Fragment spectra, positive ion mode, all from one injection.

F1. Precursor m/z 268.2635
# strong (15-100%)
100.0753 [C5H10NO+] / 268.2631 [C17H34NO+ (precursor)]
# weak (0-15%)
55.0540 [C4H7+] / 57.0697 [C4H9+] / 58.0649 [C3H8N+] / 69.0696 [C5H9+] / 70.0648 [C4H8N+] / 71.0851 [C5H11+] / 83.0852 [C6H11+] / 86.0596 [C4H8NO+] / 93.0695 [C7H9+] / 107.0852 [C8H11+] / 149.0957 / 177.0905 / 209.0957 / 226.2525 [C15H32N+] / 227.1059 / 250.1517
Assignment: Composition C17H34NO+; not identified further. RT 488 s.

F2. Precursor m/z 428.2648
# strong (15-100%)
83.0489 [C5H7O+] / 95.0490 [C6H7O+] / 95.0853 [C7H11+] / 109.0646 [C7H9O+] / 123.0802 [C8H11O+] / 157.0858 [C8H13O3+] / 165.0908 [C10H13O2+] / 197.1170 [C11H17O3+] / 214.1435 [C11H20NO3+] / 215.1275 [C11H19O4+] / 317.2107 [C20H29O3+] / 392.2423 [C22H34NO5+]
# weak (0-15%)
107.0853 [C8H11+] / 139.1115 [C9H15O+] / 179.1428 [C12H19O+] / 221.1170 [C13H17O3+] / 254.1748 [C14H24NO3+] / 285.1846 [C19H25O2+]
Assignment: C22H38NO7+; most likely C22H37NO7 as [M+H]+. No structure assigned. RT 488 s.

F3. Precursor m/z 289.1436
# strong (15-100%)
95.0487 [C6H7O+] / 119.0851 [C9H11+] / 145.1007 [C11H13+] / 157.1008 [C12H13+] / 159.1164 [C12H15+] / 169.1007 [C13H13+] / 173.0957 [C12H13O+] / 183.1163 [C14H15+] / 187.1112 [C13H15O+] / 201.0905 [C13H13O2+] / 201.1270 [C14H17O+] / 215.1061 [C14H15O2+] / 229.0854 [C14H13O3+] / 229.1217 [C15H17O2+] / 243.1375 [C16H19O2+] / 247.1324 [C15H19O3+] / 271.1688 / 289.1428 [C17H21O4+ (precursor)]
Assignment: Composition C17H21O4+; not identified further. RT 489 s.

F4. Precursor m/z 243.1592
# strong (15-100%)
119.0854 [C9H11+] / 147.1167 [C11H15+] / 165.1272 [C11H17O+] / 175.1115 [C12H15O+] / 193.1221 [C12H17O2+]
# weak (0-15%)
81.0697 [C6H9+] / 91.0541 [C7H7+] / 95.0853 [C7H11+] / 97.0646 [C6H9O+] / 105.0697 [C8H9+] / 107.0854 [C8H11+] / 121.1010 [C9H13+] / 123.1166 [C9H15+] / 133.1010 [C10H13+] / 149.0959 [C10H13O+] / 211.1326 [C12H19O3+] / 225.1481 [C13H21O3+] / 229.1431 [C12H21O4+]
Assignment: Composition C13H23O4+; not identified further. RT 492 s.

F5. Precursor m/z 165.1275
# strong (15-100%)
67.0540 [C5H7+] / 79.0539 [C6H7+] / 81.0696 [C6H9+] / 91.0539 [C7H7+] / 93.0696 [C7H9+] / 95.0852 [C7H11+] / 97.0645 [C6H9O+] / 105.0696 [C8H9+] / 119.0852 [C9H11+] / 121.1009 [C9H13+] / 123.0802 [C8H11O+] / 147.1166 [C11H15+] / 165.1272 [C11H17O+ (precursor)]
# weak (0-15%)
95.0488 [C6H7O+] / 107.0853 [C8H11+] / 109.0646 [C7H9O+] / 109.1009 [C8H13+] / 137.0959 [C9H13O+]
Assignment: Composition C11H17O+; not identified further. Likely class: Organooxygen compounds. RT 492 s.

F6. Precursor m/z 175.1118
# strong (15-100%)
91.0539 [C7H7+] / 105.0696 [C8H9+] / 119.0852 [C9H11+] / 129.0696 [C10H9+] / 131.0853 [C10H11+] / 133.1009 [C10H13+] / 147.0802 [C10H11O+] / 147.1166 [C11H15+] / 175.1116 [C12H15O+ (precursor)]
# weak (0-15%)
79.0539 [C6H7+] / 81.0695 [C6H9+] / 93.0695 [C7H9+] / 117.0695 [C9H9+] / 133.0645 [C9H9O+] / 142.0775 [C11H10+•] / 146.0724 / 157.1010 [C12H13+] / 160.0881 [C11H12O+•]
Assignment: Composition C12H15O+; not identified further. RT 492 s.

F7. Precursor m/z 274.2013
# strong (15-100%)
197.1533 [C12H21O2+] / 225.1481 [C13H21O3+]
# weak (0-15%)
57.0334 [C3H5O+] / 81.0696 / 95.0853 [C7H11+] / 107.0853 [C8H11+] / 119.0853 / 121.1009 [C9H13+] / 125.0959 [C8H13O+] / 161.1322 [C12H17+] / 165.0908 / 179.1427 [C12H19O+] / 207.1376
Assignment: C14H28NO4+; most likely C14H24O4 as [M+NH4]+. No structure assigned. RT 493 s.

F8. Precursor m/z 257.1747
# strong (15-100%)
57.0333 [C3H5O+] / 81.0695 [C6H9+] / 93.0696 [C7H9+] / 95.0852 [C7H11+] / 105.0696 [C8H9+] / 107.0852 [C8H11+] / 119.0852 [C9H11+] / 121.1008 [C9H13+] / 125.0958 [C8H13O+] / 161.1322 [C12H17+] / 169.1008 [C13H13+] / 175.1478 [C13H19+] / 183.1165 / 197.0957 / 197.1320 / 197.1533 [C12H21O2+] / 225.1481 [C13H21O3+] / 257.1743 [C14H25O4+ (precursor)]
Assignment: C14H25O4+; most likely C14H24O4 as [M+H]+. No structure assigned. RT 494 s.

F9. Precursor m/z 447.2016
# strong (15-100%)
369.1691 [C22H25O5+] / 415.1752 [C23H27O7+] / 429.1902 [C24H29O7+] / 447.2001 [C24H31O8+ (precursor)]
# weak (0-15%)
107.0852 [C8H11+] / 309.1481 [C20H21O3+] / 323.1642 [C21H23O3+] / 327.1588 [C20H23O4+] / 337.1429 [C21H21O4+] / 341.1748 [C21H25O4+] / 355.1538 [C21H23O5+] / 373.1643 [C21H25O6+] / 387.1438 [C21H23O7+] / 387.1799 [C22H27O6+] / 397.1642 [C23H25O6+] / 415.1391 / 415.2111 / 429.2264
Assignment: C24H31O8+; most likely C24H30O8 as [M+H]+. No structure assigned. RT 495 s.
Structure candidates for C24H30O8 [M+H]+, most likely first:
COC(=O)C1C(O)C2=CC(=O)CCC2(C)C23OC2CC2(C)C(CCC24CC(O)C(=O)O4)C13: 17%
not listed: 83%

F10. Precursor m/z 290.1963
# strong (15-100%)
111.0437 [C6H7O2+] / 121.1009 [C9H13+] / 125.0594 [C7H9O2+] / 135.1165 [C10H15+] / 145.1008 [C11H13+] / 163.1114 [C11H15O+] / 191.1063 [C12H15O2+] / 195.1376 [C12H19O2+] / 209.1168 [C12H17O3+] / 241.1430 [C13H21O4+]
# weak (0-15%)
67.0540 [C5H7+] / 79.0539 [C6H7+] / 81.0695 [C6H9+] / 85.0644 [C5H9O+] / 119.0852 [C9H11+] / 143.0700 [C7H11O3+] / 165.1270 [C11H17O+] / 223.1325 [C13H19O3+]
Assignment: Composition C14H28NO5+; not identified further. RT 497 s.

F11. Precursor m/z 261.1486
# strong (15-100%)
105.0696 [C8H9+] / 111.0437 [C6H7O2+] / 119.0852 [C9H11+] / 131.0853 [C10H11+] / 135.0437 [C8H7O2+] / 145.1008 [C11H13+] / 155.0852 [C12H11+] / 159.0801 [C11H11O+] / 159.1166 [C12H15+] / 173.0957 [C12H13O+] / 173.1322 [C13H17+] / 187.0750 [C12H11O2+] / 187.1114 [C13H15O+] / 201.0906 [C13H13O2+] / 201.1271 [C14H17O+] / 215.1063 [C14H15O2+] / 229.1219 [C15H17O2+] / 261.1482 [C16H21O3+ (precursor)]
Assignment: Composition C16H21O3+; not identified further. RT 497 s.

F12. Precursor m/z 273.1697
# strong (15-100%)
67.0541 [C5H7+] / 85.0646 [C5H9O+] / 111.0439 [C6H7O2+] / 121.1010 [C9H13+] / 125.0596 [C7H9O2+] / 135.1167 [C10H15+] / 145.1011 [C11H13+] / 163.1116 [C11H15O+] / 191.1065 [C12H15O2+] / 195.1378 [C12H19O2+] / 209.1171 [C12H17O3+]
# weak (0-15%)
58.0651 / 79.0540 [C6H7+] / 81.0697 [C6H9+] / 104.0705 / 119.0854 [C9H11+] / 213.0909 / 213.1273
Assignment: C14H25O5+; most likely C14H24O5 as [M+H]+. No structure assigned. RT 497 s.

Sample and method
Mass spectrometer: Orbitrap Fusion Lumos
Study design: Interlaboratory comparison of LC-MS analysis of marine dissolved organic matter and algal (Synechococcus) extracts. Samples are algal extract (A), marine DOM matrix (M) and mixtures of the two at different ratios, run in replicates alongside blanks and a QC mix.
Sample: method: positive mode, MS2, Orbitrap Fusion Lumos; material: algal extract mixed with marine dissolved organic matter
Title: DOM LCMS-Interlab Study 2021 Lab5, version 2
Accession: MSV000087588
